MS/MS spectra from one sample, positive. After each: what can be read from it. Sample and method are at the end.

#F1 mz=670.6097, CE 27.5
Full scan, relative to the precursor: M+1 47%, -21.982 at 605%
strong (>30%): 670.610 [precursor]
weak (<5%): 606.618 [C40H80NO2+ (C2HNaO lost)] 348.292 266.285 [C18H36N+]
Result: [M+Na]+ of Cer 42:2;O2, C42H81NO3. This ion alone may not settle the call. Retention time: 22.3 min.

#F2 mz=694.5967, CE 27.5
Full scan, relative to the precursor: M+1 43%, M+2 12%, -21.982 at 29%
strong (>30%): 102.128 421.330 [C26H45O4+] 397.330 [C24H45O4+] 575.502 [C37H67O4+] 85.065 [C5H9O+] 57.070 [C4H9+]
medium (5-30%): 95.085 [C7H11+] 395.314 [C24H43O4+] 81.070 [C6H9+] 109.101 [C8H13+] 83.085 [C6H11+] 88.112 123.117 [C9H15+] 97.101 [C7H13+] 69.070 [C5H9+] 67.054 [C5H7+] 71.086 [C5H11+] 423.345 [C26H47O4+] 121.101 [C9H13+] 263.233 262.253 [C18H32N+] 137.132 [C10H17+] 239.237 [C16H31O+] 135.117 [C10H15+] 409.330 [C25H45O4+]
weak (<5%): 111.117 [C8H15+] 149.132 [C11H17+] 264.267 85.101 [C6H13+] 93.070 [C7H9+]
Result: The ion is C42H80NO6+. Retention time: 22.3 min.

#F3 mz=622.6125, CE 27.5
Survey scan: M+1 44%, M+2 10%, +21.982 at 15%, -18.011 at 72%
strong (>30%): 264.268 [C18H34N+]
medium (5-30%): 282.278 [C18H36NO+] 252.268 [C17H34N+]
Result: [M+H]+ of Cer 18:1;O2/22:0, C40H79NO3 (rule-based lipid annotation). Retention time: 22.3 min.

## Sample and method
Acquired on: Thermo Q Exactive Orbitrap
Run type: pooled QC
Method: positive mode
This injection: genotype: CHCHD10 S55L Het; chromatography: Reversed phase; Imtakt Cadenza CD-C18 (150 x 2.1mm, 3um); sample source: Heart
Dataset: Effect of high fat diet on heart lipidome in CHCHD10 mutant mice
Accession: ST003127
